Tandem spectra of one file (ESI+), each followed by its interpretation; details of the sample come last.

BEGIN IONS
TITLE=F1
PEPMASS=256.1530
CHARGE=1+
95.084 14 C7H11+
97.099 13 C7H13+
98.022 27 C4H4NO2+
99.006 54 C4H3O3+
102.089 7 C5H12NO+
116.034 18 C4H6NO3+
116.103 5
121.064 4 C8H9O+
123.115 100 C9H15+
124.119 10
141.127 3
144.078 3
158.154 80 C9H20NO+ loss of C4H2O3
159.158 6
END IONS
C13H22NO4+; most likely C13H21NO4 as [M+H]+. No structure assigned. tR 6.5 min.

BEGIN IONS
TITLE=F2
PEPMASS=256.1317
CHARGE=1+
103.052 11 C8H7+
105.068 100 C8H9+
106.071 7
107.047 59 C7H7O+
108.051 3
122.095 10 C8H12N+
135.043 8 C8H7O2+
END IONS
Composition C16H18NO2+; not identified further. tR 7.0 min.

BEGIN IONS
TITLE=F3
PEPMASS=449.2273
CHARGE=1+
112.074 85 C6H10NO+
129.101 8 C6H13N2O+
130.085 14 C6H12NO2+
154.084 13 C8H12NO2+
158.081 21 C7H12NO3+
172.097 50 C8H14NO3+
206.081 24 C11H12NO3+
215.107 18 C14H15O2+
232.133 23 C14H18NO2+
250.144 32
371.197 9 C21H27N2O4+ loss of C2H6O3
431.217 100 C23H31N2O6+ loss of H2O
432.220 22
449.228 69 C23H33N2O7+ (precursor)
END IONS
C23H33N2O7+; most likely C23H32N2O7 as [M+H]+. No structure assigned. tR 7.1 min.
Possible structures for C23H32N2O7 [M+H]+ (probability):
- CCCNC1CC(=O)OC1C(O)C(=O)NC(CC(C)C)C1Cc2cccc(O)c2C(=O)O1 (0.13)
- CC(=O)OC(C1CCCN1)C(O)C(=O)NC(CC(C)C)C1Cc2cccc(O)c2C(=O)O1 (in silico) (0.04)
- not listed (0.83)

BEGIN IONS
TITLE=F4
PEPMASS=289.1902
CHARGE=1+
95.083 30 C7H11+
118.063 3 C8H8N+
130.064 4 C9H8N+
132.043 10
132.080 11 C9H10N+
133.059 5
133.082 4
142.063 10 C10H8N+
144.080 4 C10H10N+
159.092 18
160.076 100 C10H10NO+
161.079 10
177.102 44 C10H13N2O+
178.105 3
END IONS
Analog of Trp-C7:0 (CCCCCCC(=O)NC(Cc1c[nH]c2ccccc12)C(=O)O); mass difference -27.9949, -CO. 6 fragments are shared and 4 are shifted. Likely C17H24N2O2, observed as [M+H]+. The scaffold is a hypothesis. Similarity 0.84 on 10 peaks. tR 7.2 min.

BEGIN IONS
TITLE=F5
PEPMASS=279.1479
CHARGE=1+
105.068 40 C8H9+
115.052 8 C9H7+
122.094 11 C8H12N+
130.064 100 C9H8N+
131.067 12
132.079 12 C9H10N+
144.080 46 C10H10N+
191.086 26 C15H11+ loss of C3H8N2O
192.093 42
202.078 8
203.085 15 C16H11+ loss of C2H8N2O
204.091 8
205.100 10 C16H13+ loss of C2H6N2O
220.088 58
END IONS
C18H19N2O+; most likely C18H18N2O as [M+H]+. No structure assigned. tR 7.4 min.
Possible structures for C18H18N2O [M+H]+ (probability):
- 2-(1H-indol-3-yl)-N-(2-phenylethyl)acetamide, O=C(Cc1c[nH]c2ccccc12)NCCc1ccccc1 (in silico) (0.16)
- not listed (0.84)

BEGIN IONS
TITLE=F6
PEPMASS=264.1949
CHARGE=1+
103.053 7 C8H7+
105.068 100 C8H9+
106.062 5
107.046 4
122.094 6 C8H12N+
129.104 5
144.080 25 C10H10N+
145.083 29
148.074 6 C9H10NO+
149.082 4
192.092 5
197.116 4
220.089 5
246.184 5 C16H24NO+ loss of H2O
END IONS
C16H26NO2+; most likely C16H25NO2 as [M+H]+. No structure assigned. tR 7.8 min.
Possible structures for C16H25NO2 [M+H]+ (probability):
- CCCCCC(O)CC(=O)NCCc1ccccc1 (in silico) (0.13)
- not listed (0.87)

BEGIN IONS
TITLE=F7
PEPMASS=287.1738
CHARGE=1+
95.084 100 C7H11+
96.088 5
113.094 12 C7H13O+
118.064 56 C8H8N+
119.066 5
130.064 50 C9H8N+
131.067 6
142.122 11 C8H16NO+
157.076 47 C10H9N2+
158.060 24
158.078 6
170.119 6
175.086 32 C10H11N2O+
176.089 5
END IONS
C17H23N2O2+; most likely C17H22N2O2 as [M+H]+. No structure assigned. Class: Indoles and derivatives. tR 7.9 min.

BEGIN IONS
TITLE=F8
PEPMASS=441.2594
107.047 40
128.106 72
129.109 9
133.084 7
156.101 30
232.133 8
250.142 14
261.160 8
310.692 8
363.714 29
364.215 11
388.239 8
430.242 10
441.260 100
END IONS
Unknown. tR 8.0 min.

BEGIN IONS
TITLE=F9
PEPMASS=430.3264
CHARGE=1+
101.106 4 C5H13N2+
129.100 69 C6H13N2O+
130.085 69 C6H12NO2+
131.088 6
141.100 4 C7H13N2O+
147.112 58 C6H15N2O2+
148.115 4
186.123 6 C8H16N3O2+
204.134 27 C8H18N3O3+
205.136 6
209.188 9 C14H25O+
238.214 3 C15H28NO+
412.319 7
430.327 100 C22H44N3O5+ (precursor)
END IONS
C22H44N3O5+; most likely C22H43N3O5 as [M+H]+. No structure assigned. Class: Polypeptides. tR 8.1 min.
Possible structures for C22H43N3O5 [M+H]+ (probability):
- CCCCCCCCCCCC(O)CC(=O)NCC(=O)NC(CCCCN)C(=O)O (in silico) (0.22)
- not listed (0.78)

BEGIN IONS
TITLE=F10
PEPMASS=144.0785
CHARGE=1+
102.044 5
103.052 8 C8H7+ loss of C2H3N
115.053 100 C9H7+ loss of CH3N
116.058 15
117.056 59
117.067 34 C9H9+ loss of HCN
118.062 6
127.053 11 C10H7+ loss of NH3
128.048 15 C9H6N+ loss of CH4
129.057 4
142.064 19
144.079 88 C10H10N+ (precursor)
END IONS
Composition C10H10N+; not identified further. tR 8.3 min.

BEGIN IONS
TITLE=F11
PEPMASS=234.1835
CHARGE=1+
95.084 12 C7H11+
103.052 12 C8H7+
105.068 100 C8H9+
106.072 9
122.095 5 C8H12N+
END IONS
Composition C15H24NO+; not identified further. tR 8.4 min.

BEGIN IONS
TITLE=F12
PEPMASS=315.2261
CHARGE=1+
95.083 46 C7H11+
96.086 5
99.006 9 C4H3O3+
105.067 7
109.099 15 C8H13+
116.033 23 C4H6NO3+
116.106 5
123.115 7 C9H15+
133.059 100 C4H9N2O3+
134.059 6 C8H8NO+
183.174 22 C12H23O+
185.965 5
200.201 32 C12H26NO+
298.202 9
END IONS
Tentative: Asn-C12:0 (C16H30N2O4, [M+H]+), CCCCCCCCCCCC(=O)NC(CC(N)=O)C(=O)O, or a close isomer. The spectrum does not place double bonds or branches. tR 8.6 min.

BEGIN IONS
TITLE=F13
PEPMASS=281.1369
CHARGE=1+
105.067 16
107.084 100 C8H11+
108.088 17
111.042 6 C6H7O2+
119.058 11
119.083 11 C9H11+
135.079 75 C9H11O+
136.083 10
191.085 12 C15H11+ loss of H10O5
192.093 17
203.086 8
205.099 6
220.087 18
221.093 6
END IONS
Composition C15H21O5+; not identified further. tR 8.8 min.
Possible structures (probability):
- C=CC1=CC=C(C2OCC3OC(O)CC(O)C3O2)CC1 as [M+H]+ (0.06)
- Cc1ccc(C2OC(CO)C(O)C(C(O)CO)O2)cc1C as [M+H-H2O]+ (0.04)
- not listed (0.90)

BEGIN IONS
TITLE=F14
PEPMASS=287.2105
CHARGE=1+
97.064 3
103.051 6 C8H7+
105.068 100 C8H9+
122.095 8 C8H12N+
143.086 3
144.079 42 C10H10N+
145.083 3
148.075 7 C9H10NO+
274.215 12
END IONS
C18H27N2O+; most likely C18H26N2O as [M+H]+. No structure assigned. tR 9.1 min.

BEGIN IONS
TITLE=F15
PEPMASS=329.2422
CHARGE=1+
95.084 29 C7H11+
97.099 17 C7H13+
105.069 14 C8H9+
109.100 13 C8H13+
110.102 9
116.033 28 C4H6NO3+
123.115 14 C9H15+
129.976 22
133.059 100 C4H9N2O3+
157.974 12
185.967 56
187.963 8
214.217 37 C13H28NO+
312.216 18 C17H30NO4+ loss of NH3
END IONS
C17H33N2O4+; most likely C17H32N2O4 as [M+H]+. No structure assigned. Class: Carboxylic acids and derivatives. tR 9.1 min.

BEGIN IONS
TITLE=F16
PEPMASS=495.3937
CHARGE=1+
105.068 15 C8H9+
122.095 22 C8H12N+
248.200 100 C16H26NO+
249.204 15
END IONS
Composition C32H51N2O2+; not identified further. Class: Fatty Acyls. tR 9.3 min.

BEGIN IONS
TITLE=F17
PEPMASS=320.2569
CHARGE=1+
95.084 3
97.100 3
103.052 3
105.068 100 C8H9+
106.072 9
122.095 29 C8H12N+
148.075 6 C9H10NO+
302.247 38 C20H32NO+ loss of H2O
303.250 6
END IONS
C20H34NO2+; most likely C20H33NO2 as [M+H]+. No structure assigned. Class: Fatty Acyls. tR 9.4 min.

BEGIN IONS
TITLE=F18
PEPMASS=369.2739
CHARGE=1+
95.083 10 C7H11+
97.099 5 C7H13+
107.084 4
109.100 4 C8H13+
116.033 15 C4H6NO3+
121.100 7 C9H13+
133.060 100 C4H9N2O3+
134.063 4
135.115 6 C10H15+
149.131 3
219.211 4
237.222 7 C16H29O+
352.247 3
END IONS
C20H37N2O4+; most likely C20H36N2O4 as [M+H]+. No structure assigned. Class: Carboxylic acids and derivatives. tR 10.1 min.

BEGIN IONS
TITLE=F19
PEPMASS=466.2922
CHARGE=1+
171.064 9 C8H11O4+
177.110 12 C8H17O4+
198.965 13
202.959 11
220.974 12
311.089 20
325.272 32 C20H37O3+
326.279 9
343.203 9
355.076 23
385.293 65
386.294 14
401.236 100
402.237 31
END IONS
LPE 17:1, C22H44NO7P, [M+H]+; lysophosphatidylethanolamine by its class-specific fragments. tR 10.2 min.

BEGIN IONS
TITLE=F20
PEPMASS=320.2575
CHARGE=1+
103.053 3
105.068 100 C8H9+
117.068 7 C9H9+
122.095 27 C8H12N+
129.067 4
143.085 4 C11H11+
END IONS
C20H34NO2+; most likely C20H33NO2 as [M+H]+. No structure assigned. Class: Fatty Acyls. tR 10.4 min.

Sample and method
Sample origin: Xenorhabdus
Mass spectrometer: impact
Study design: UPLC-HRMS screen of 30 entomopathogenic bacterial strains of the genera Xenorhabdus and Photorhabdus. Culture extracts of each strain were measured alongside blanks and medium controls to compare their metabolite profiles.
Preparation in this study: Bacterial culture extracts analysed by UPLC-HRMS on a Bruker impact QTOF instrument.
Project: Xenorhabdus Photorhabdus GoetheUni
Accession: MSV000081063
